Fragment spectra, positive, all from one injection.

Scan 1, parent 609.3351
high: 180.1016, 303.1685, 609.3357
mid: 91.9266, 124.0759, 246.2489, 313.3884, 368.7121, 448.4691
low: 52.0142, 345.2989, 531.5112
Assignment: No annotation. RT 5.5 min.

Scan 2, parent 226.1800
high: 81.0700 [C6H9+], 83.0856 [C6H11+], 95.0854 [C7H11+], 163.1480 [C12H19+], 180.1746 [C12H22N+], 226.1801 [C13H24NO2+ (precursor)]
mid: 69.0701 [C5H9+], 93.0698 [C7H9+], 97.1012 [C7H13+], 107.0855 [C8H11+], 121.1011 [C9H13+], 173.1325, 181.1585 [C12H21O+], 198.1852
Assignment: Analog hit: FA 13:1;O2 | [M+H-H2O]+ | delta -0.9840 | +HN -O. Ion formula C13H24NO2+. Suggests O replaced by NH (such as acid to amide). The formula is firmer than the structure. RT 5.8 min.

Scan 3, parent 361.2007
high: 163.1116 [C11H15O+], 361.2007 [C21H29O5+ (precursor)]
mid: 121.0648 [C8H9O+], 145.1012 [C11H13+], 343.1895
low: 52.9769, 81.0700, 83.0492, 95.0858, 107.0859 [C8H11+], 119.0853 [C9H11+], 135.1166 [C10H15+], 283.1689, 299.1634
Assignment: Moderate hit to Cortisone, CC12CCC(=O)C=C1CCC1C2C(=O)CC2(C)C1CCC2(O)C(=O)CO; C21H28O5 as [M+H]+. The formula is firmer than the structure. (Lipids and lipid-like molecules / Steroids and steroid derivatives). RT 5.4 min.

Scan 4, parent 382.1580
high: 221.1070 [C15H13N2+], 253.0790 [C15H13N2S+], 382.1582 [C21H24N3O2S+ (precursor)]
mid: 115.0752 [C6H11O2+], 254.0835, 279.0948 [C17H15N2S+]
low: 59.0498, 210.0371 [C13H8NS+], 233.1245, 254.1828, 377.3032
Assignment: Likely formula C21H23N3O2S ([M+H]+, ion C21H24N3O2S+). Likely class: Benzothiazepines. (p = 0.97). RT 5.5 min.

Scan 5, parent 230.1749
high: 166.1590 [C11H20N+], 212.1644 [C12H22NO2+]
mid: 69.0703 [C5H9+], 81.0700 [C6H9+], 83.0856 [C6H11+], 93.0697 [C7H9+], 107.0855 [C8H11+], 149.1325 [C11H17+], 167.1430 [C11H19O+], 184.1695 [C11H22NO+], 213.1680
low: 97.0648, 111.0805 [C7H11O+], 194.1544 [C12H20NO+]
Assignment: Likely formula C12H23NO3 ([M+H]+, ion C12H24NO3+). Likely class: Fatty Acyls. (p = 0.98). RT 5.4 min.
Chance of each structure for C12H23NO3 [M+H]+: 0.21 12-amino-12-oxododecanoic acid, NC(=O)CCCCCCCCCCC(=O)O (in silico); 0.79 none of these

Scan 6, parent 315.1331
high: 161.0711 [C9H9N2O+], 243.1125 [C14H15N2O2+], 246.1123 [C14H16NO3+], 269.1278 [C16H17N2O2+], 287.1387 [C16H19N2O3+], 315.1329 [C17H19N2O4+ (precursor)]
mid: 81.0701 [C6H9+], 85.0285 [C4H5O2+], 85.0647 [C5H9O+], 127.0752 [C7H11O2+], 204.1018 [C12H14NO2+], 227.1177 [C14H15N2O+], 255.1126 [C15H15N2O2+], 297.1231 [C17H17N2O3+]
Assignment: Likely formula C17H18N2O4 ([M+H]+, ion C17H19N2O4+). (p = 0.84). RT 5.8 min.

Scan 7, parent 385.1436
high: 198.1024, 200.1180 [C12H14N3+], 204.0439, 214.0974 [C12H12N3O+], 385.1447 [C18H21N6O2S+ (precursor)]
mid: 124.0871 [C6H10N3+], 199.1084, 232.9290, 250.9388, 319.1645
low: 97.0648, 201.1216, 205.0472, 262.0636
Assignment: Likely formula C18H20N6O2S ([M+H]+, ion C18H21N6O2S+). Likely class: Benzene and substituted derivatives. (p = 0.99). RT 5.6 min.
Chance of each structure for C18H20N6O2S [M+H]+: 0.23 Cc1cc(C)nc(Nc2ccc(S(=O)(=O)Nc3nc(C)cc(C)n3)cc2)n1 (in silico); 0.77 none of these

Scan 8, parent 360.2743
high: 85.0284 [C4H5O2+], 360.2745 [C19H38NO5+ (precursor)]
mid: 60.0812 [C3H10N+], 144.1022 [C7H14NO2+], 145.0495 [C6H9O4+]
low: 83.0856, 103.0389, 163.1483, 181.1591, 253.0739, 271.0852, 277.9423, 283.1918, 301.2011
Assignment: Fragments are those of a acylcarnitine. Mass fits CAR 12:0;O, C19H37NO5, as [M+H]+. RT 5.8 min.

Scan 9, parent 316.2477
high: 85.0284 [C4H5O2+], 316.2479 [C17H34NO4+ (precursor)]
mid: 60.0812 [C3H10N+], 257.1745 [C14H25O4+]
low: 71.0860 [C5H11+], 81.0900, 84.9600, 85.1013 [C6H13+], 90.8996, 155.1430 [C10H19O+], 173.1547, 234.9930, 248.8997, 250.9395
Assignment: [M+H]+ of CAR 10:0, C17H33NO4; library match, given at the level the spectrum supports. (acylcarnitine). RT 5.7 min.

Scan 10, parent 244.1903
high: 180.1746 [C12H22N+], 226.1802 [C13H24NO2+]
mid: 81.0700 [C6H9+], 83.0856 [C6H11+], 95.0855 [C7H11+], 97.1011 [C7H13+], 107.0855 [C8H11+], 121.1011 [C9H13+], 163.1481 [C12H19+], 173.1324 [C13H17+], 181.1586 [C12H21O+], 198.1851 [C12H24NO+], 227.1836
low: 208.1694 [C13H22NO+]
Assignment: Likely formula C13H25NO3 ([M+H]+, ion C13H26NO3+). Likely class: Fatty Acyls. (p = 0.99). RT 5.8 min.
Chance of each structure for C13H25NO3 [M+H]+: 0.21 13-amino-13-oxotridecanoic acid, NC(=O)CCCCCCCCCCCC(=O)O (in silico); 0.79 none of these

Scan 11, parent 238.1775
high: 238.1782 [C12H25NNaO2+ (precursor)]
mid: 89.0596
low: 63.0061, 66.0340 [C4H4N+], 90.9763, 141.9571
Assignment: The ion is C12H25NNaO2+. Another ion of the same compound would help confirm this. (p = 0.98). RT 5.5 min.

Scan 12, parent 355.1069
high: 259.1189 [C13H15N4O2+], 305.0697 [C13H13N4O3S+]
mid: 243.0877 [C12H11N4O2+], 244.0947 [C12H12N4O2+•], 257.1033 [C13H13N4O2+], 306.0724, 308.8985, 323.0805 [C13H15N4O4S+]
low: 168.0766 [C7H10N3O2+], 186.0660 [C10H8N3O+], 200.0818 [C11H10N3O+], 242.0922, 260.1205, 309.8995
Assignment: Likely formula C14H18N4O5S ([M+H]+, ion C14H19N4O5S+). (p = 0.96). RT 5.7 min.

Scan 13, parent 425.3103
high: 59.0495 [C3H7O+]
mid: 57.0340 [C3H5O+], 90.9767, 117.0909 [C6H13O2+], 175.1334 [C9H19O3+], 220.9349
low: 55.9487, 83.9346, 87.8758, 130.0744, 203.0730, 211.1368
Assignment: PPG (7), CC(O)COC(C)COC(C)COC(C)COC(C)COC(C)COC(C)CO; C21H44O8, [M+H]+. No standard was run. Likely class: Organooxygen compounds. (p = 0.94). RT 5.7 min.
Chance of each structure for C21H44O8 [M+H]+: 0.94 PPG (7), CC(O)COC(C)COC(C)COC(C)COC(C)COC(C)COC(C)CO; 0.06 none of these

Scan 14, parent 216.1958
high: 69.0701 [C5H9+], 81.0699 [C6H9+], 83.0856 [C6H11+], 97.1011 [C7H13+], 107.0854 [C8H11+], 121.1012 [C9H13+], 163.1480 [C12H19+], 181.1588 [C12H21O+]
mid: 55.0547 [C4H7+], 95.0854 [C7H11+], 97.0647 [C6H9O+], 111.0803 [C7H11O+], 125.0959, 198.1855 [C12H24NO+]
Assignment: The ion is C12H26NO2+. Likely class: Fatty Acyls. (p = 1.00). RT 5.5 min.

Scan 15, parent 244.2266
high: 226.2166 [C14H28NO+], 244.2277 [C14H30NO2+ (precursor)]
mid: 86.0601 [C4H8NO+], 100.0755 [C5H10NO+], 227.2203
low: 56.0501, 57.0705, 87.0265, 102.0549 [C4H8NO2+], 118.0861
Assignment: Likely formula C14H29NO2 ([M+H]+, ion C14H30NO2+). (p = 0.95). RT 5.6 min.

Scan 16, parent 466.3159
high: 76.0396 [C2H6NO2+], 209.1330 [C16H17+], 227.1429 [C16H19O+], 299.1386, 319.2412 [C24H31+], 337.2518 [C24H33O+], 412.2839 [C26H38NO3+]
mid: 121.1011 [C9H13+], 158.0816 [C7H12NO3+], 159.1168 [C12H15+], 161.1326 [C12H17+], 199.1482 [C15H19+], 211.1484 [C16H19+], 213.1637 [C16H21+]
Assignment: Formula C26H43NO6, ion [M+H]+. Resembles glycocholic acid (C12CC(O)CCC1(C)C1CC(O)C3(C)C(C(C)CCC(=O)NCC(=O)O)CCC3C1C(O)C2) but not peak for peak; possibly an isomer. (Lipids and lipid-like molecules / Steroids and steroid derivatives). RT 5.5 min.

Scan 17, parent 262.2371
high: 214.2165 [C13H28NO+], 262.2371 [C14H32NO3+ (precursor)]
mid: 88.0757 [C4H10NO+], 90.9766, 122.0808 [C4H12NO3+]
low: 58.0656 [C3H8N+], 74.0602 [C3H8NO+], 84.9596, 85.1009 [C6H13+], 118.0863 [C5H12NO2+], 214.0014, 215.2183, 237.9089, 245.7822
Assignment: The ion is C14H32NO3+. Likely class: Organonitrogen compounds. (p = 0.94). RT 5.6 min.
Chance of each structure for C14H32NO3 [M]+: 0.15 CCCCCCCCCC[N+](O)(CCO)CCO (in silico); 0.85 none of these

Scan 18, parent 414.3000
high: 76.0394 [C2H6NO2+], 81.0700 [C6H9+], 107.0854 [C8H11+], 121.1010 [C9H13+], 147.1167 [C11H15+], 149.1327 [C11H17+], 158.0815 [C7H12NO3+ (*C(C)CCC(=O)NCC(=O)O)], 159.1171 [C12H15+], 161.1326 [C12H17+], 175.1483 [C13H19+], 201.1641 [C15H21+], 321.2564 [C24H33+], 339.2683 [C24H35O+], 414.2995 [C26H40NO3+ (precursor)]
Assignment: Neutral formula C26H43NO5 ([M+H-2H2O]+); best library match Glycoursodeoxycholic acid, SMILES CC(CCC(=O)NCC(=O)O)C1CCC2C3C(O)CC4CC(O)CCC4(C)C3CCC12C. Belongs to Lipids and lipid-like molecules > Steroids and steroid derivatives. RT 5.4 min.

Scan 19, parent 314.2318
high: 85.0285 [C4H5O2+], 314.2326 [C17H32NO4+ (precursor)]
mid: 60.0813 [C3H10N+], 84.9598, 153.1276 [C10H17O+], 194.9105, 255.1600, 268.9123
low: 69.0702 [C5H9+], 86.0316, 111.1166, 149.0600, 212.9216, 250.9016
Assignment: [M+H]+ of CAR 10:1, C17H31NO4 (rule-based lipid annotation). Double-bond position and branching are not determined. RT 5.4 min.

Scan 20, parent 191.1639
high: 59.0495 [C3H7O+]
mid: 57.0703 [C4H9+], 116.9664, 128.0190, 133.0648, 139.9817, 140.0296, 167.9769
low: 105.9630, 134.0630, 145.1001, 146.0295, 168.0246, 168.9474
Assignment: Likely formula C10H22O3 ([M+H]+, ion C10H23O3+). Likely class: Organooxygen compounds. (p = 0.99). RT 5.6 min.
Chance of each structure for C10H22O3 [M+H]+: 0.21 1-(1-butoxypropan-2-yloxy)propan-2-ol, CCCCOCC(C)OCC(C)O; 0.05 3-(3-butoxypropoxy)propan-1-ol, CCCCOCCCOCCCO (in silico); 0.04 2-(2-butoxypropoxy)propan-1-ol, CCCCOC(C)COC(C)CO; 0.70 none of these

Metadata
Organism: Homo sapiens
Instrument: Q Exactive
Study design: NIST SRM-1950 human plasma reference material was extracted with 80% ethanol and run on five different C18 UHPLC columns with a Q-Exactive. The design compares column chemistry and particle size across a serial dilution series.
Sample: material: serum (NIST SRM 1950); method: Luna 1.6 um C18 Polar; dose: dilution factor 1; extract: 80% ethanol
Dataset: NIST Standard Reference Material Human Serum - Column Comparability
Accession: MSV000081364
